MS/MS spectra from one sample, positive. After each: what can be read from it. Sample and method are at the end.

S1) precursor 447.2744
447.272 999 C26H39O6+ precursor
383.223 786 C24H31O4+ (loss of C2H8O2)
107.085 658 C8H11+
93.070 631 C7H9+
145.101 582 C11H13+
121.101 559 C9H13+
149.096 558 C10H13O+
81.070 538 C6H9+
119.085 527 C9H11+
133.101 504 C10H13+
157.102 453 C12H13+
333.186 452 C23H25O2+
95.085 443 C7H11+
105.070 420 C8H9+
415.249 418 C25H35O5+ (loss of CH4O)
109.101 387 C8H13+
373.238 387 C23H33O4+ (loss of C3H6O2)
135.081 383 C9H11O+
323.201 382
109.065 359 C7H9O+
159.117 331 C12H15+
171.117 329 C13H15+
351.196 323 C23H27O3+ (loss of C3H12O3)
147.117 319 C11H15+
161.096 315 C11H13O+
365.212 308 C24H29O3+ (loss of C2H10O3)
143.086 307 C11H11+
131.086 307 C10H11+
ID: The ion is C26H39O6+. Retention 10.6 min.

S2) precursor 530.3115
119.086 999 C9H11+
145.101 368 C11H13+
105.070 333 C8H9+
147.081 298 C10H11O+
199.112 272 C14H15O+
131.086 270 C10H11+
179.107 266 C11H15O2+
213.127 249 C15H17O+
171.117 234 C13H15+
195.117 203 C15H15+
91.054 197 C7H7+
173.096 195 C12H13O+
157.101 188 C12H13+
181.101 163 C14H13+
185.132 159 C14H17+
143.086 159 C11H11+
161.096 153 C11H13O+
133.101 152 C10H13+
169.101 152 C13H13+
241.122 146 C16H17O2+
93.070 135 C7H9+
107.086 132 C8H11+
123.080 127 C8H11O+
187.112 125 C13H15O+
183.117 123 C14H15+
159.117 120 C12H15+
121.065 117 C8H9O+
79.054 114 C6H7+
ID: Likely formula C30H40O7 ([M+NH4]+, ion C30H44NO7+). Retention 10.6 min.

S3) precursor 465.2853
311.258 999 C19H35O3+
95.086 946 C7H11+
81.070 881 C6H9+
155.010 709
109.101 705 C8H13+
149.096 674 C10H13O+
107.086 667 C8H11+
83.049 645 C5H7O+
105.070 597 C8H9+
133.101 577 C10H13+
121.101 568 C9H13+
93.070 561 C7H9+
135.080 539 C9H11O+
145.101 466 C11H13+
159.117 446 C12H15+
119.086 440 C9H11+
135.117 439 C10H15+
171.116 431 C13H15+
147.117 406 C11H15+
131.086 388 C10H11+
91.054 382 C7H7+
109.065 365 C7H9O+
121.065 364 C8H9O+
157.101 334 C12H13+
187.112 334 C13H15O+
143.086 332 C11H11+
147.081 330 C10H11O+
159.081 326 C11H11O+
ID: Likely formula C26H40O7 ([M+H]+, ion C26H41O7+). Retention 10.6 min.

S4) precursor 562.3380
119.086 999 C9H11+
105.070 399 C8H9+
145.101 382 C11H13+
195.117 331 C15H15+
147.080 318 C10H11O+
179.107 313 C11H15O2+
199.112 306 C14H15O+
131.085 305 C10H11+
171.117 279 C13H15+
213.127 279 C15H17O+
241.122 229 C16H17O2+
157.101 217 C12H13+
181.101 215 C14H13+
173.096 211 C12H13O+
169.101 198 C13H13+
107.086 194 C8H11+
185.132 190 C14H17+
143.086 183 C11H11+
161.096 177 C11H13O+
273.147 169
91.054 167 C7H7+
187.112 165 C13H15O+
93.070 164 C7H9+
259.132 161
191.107 140 C12H15O2+
183.117 139 C14H15+
133.101 138 C10H13+
291.158 135
ID: The ion is C31H48NO8+. Retention 10.5 min.

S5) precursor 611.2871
611.286 999 C35H39N4O6+ precursor
567.297 255 C34H39N4O4+ (loss of CO2)
538.258 172
465.228 107
565.283 78 C34H37N4O4+ (loss of CH2O2)
421.238 77
537.250 50 C32H33N4O4+ (loss of C3H6O2)
451.212 46
494.267 45
479.243 39
551.262 34
466.233 31
493.260 27
523.235 21 C31H31N4O4+ (loss of C4H8O2)
407.225 18
145.101 14 C11H13+
149.096 12 C10H13O+
119.085 8
135.080 7
535.268 7
131.085 7
109.101 6
133.101 6
109.065 6
171.117 6
121.101 6
107.086 6
93.070 6
ID: Likely formula C35H38N4O6 ([M+H]+, ion C35H39N4O6+). Retention 10.5 min.
Possible structures for C35H38N4O6 [M+H]+ (probability): 0.06 CCC1=C(C)C2=NC1=CC1=NC(=C(CC(=O)OC)C3=NC(=CC4=NC(=C2)C(CC)=C4C)C(C)C3CCC(=O)O)C(C(=O)O)=C1C (in silico); 0.06 CCC1c2cc3[nH]c4c(c3C)C(=O)C(C(=O)O)c4c3nc(cc4[nH]c(cc(n2)C1C)c(C(C)=O)c4C)C(C)C3CCC(=O)OC; 0.88 none of these

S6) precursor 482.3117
447.275 999 C26H39O6+ (loss of H2O + NH3)
383.222 903 C24H31O4+ (loss of C2H13NO3)
333.185 503
415.248 455 C25H35O5+ (loss of CH9NO2)
351.196 411 C23H27O3+
365.211 378 C24H29O3+
397.237 326 C25H33O4+ (loss of CH11NO3)
315.174 313
433.258 311 C25H37O6+ (loss of CH7NO)
373.238 283 C23H33O4+
323.200 275
163.112 240 C11H15O+
149.096 236 C10H13O+
145.101 228 C11H13+
305.190 211
355.227 198 C23H31O3+
341.212 198
189.091 192 C12H13O2+
161.096 190 C11H13O+
291.175 180
119.086 178 C9H11+
121.101 167 C9H13+
309.184 163
245.154 155 C16H21O2+
81.070 151 C6H9+
221.117 150 C13H17O3+
107.086 149 C8H11+
185.132 145 C14H17+
ID: Likely formula C26H40O7 ([M+NH4]+, ion C26H44NO7+). Retention 10.5 min.

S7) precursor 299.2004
299.200 999 C20H27O2+ precursor
281.190 449 C20H25O+ (loss of H2O)
201.127 274 C14H17O+ (loss of C6H10O)
271.205 251 C19H27O+ (loss of CO)
111.044 206 C6H7O2+
229.122 194 C15H17O2+ (loss of C5H10)
187.112 160 C13H15O+
211.112 159 C15H15O+ (loss of C5H12O)
119.086 158 C9H11+
175.148 140 C13H19+
183.117 140 C14H15+
225.128 124 C16H17O+ (loss of C4H10O)
153.055 124
107.086 113 C8H11+
133.101 106 C10H13+
253.195 106 C19H25+ (loss of CH2O2)
173.096 101 C12H13O+
215.107 99 C14H15O2+ (loss of C6H12)
243.138 94 C16H19O2+ (loss of C4H8)
169.101 90 C13H13+
175.075 89 C11H11O2+
95.086 84 C7H11+
81.070 83 C6H9+
145.101 83 C11H13+
263.179 83 C20H23+ (loss of 2 H2O)
159.117 82 C12H15+
121.101 82 C9H13+
239.179 82 C18H23+ (loss of C2H4O2)
ID: The ion is C20H27O2+. Retention 10.4 min.

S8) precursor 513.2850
119.086 999 C9H11+
105.070 465 C8H9+
145.101 389 C11H13+
147.080 372 C10H11O+
131.086 357 C10H11+
173.096 269 C12H13O+
199.112 264 C14H15O+
157.101 259 C12H13+
179.107 252 C11H15O2+
133.101 251 C10H13+
93.070 242 C7H9+
195.117 226 C15H15+
171.117 221 C13H15+
107.086 215 C8H11+
91.054 211 C7H7+
143.085 206 C11H11+
181.101 204 C14H13+
79.054 203 C6H7+
169.101 200 C13H13+
213.128 199 C15H17O+
81.070 196 C6H9+
95.086 178 C7H11+
187.112 175 C13H15O+
183.117 174 C14H15+
161.096 173 C11H13O+
185.133 173 C14H17+
241.123 147 C16H17O2+
149.096 147 C10H13O+
ID: The ion is C30H41O7+. Retention 10.5 min.

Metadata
Source given for the study: environmental samples
Mass spectrometer: Q Exactive
This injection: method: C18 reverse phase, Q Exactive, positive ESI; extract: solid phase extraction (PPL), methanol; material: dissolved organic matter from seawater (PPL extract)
Data set: Lab ETNP 2017 and 2018
Tags: DOM, marine metabolomes
MassIVE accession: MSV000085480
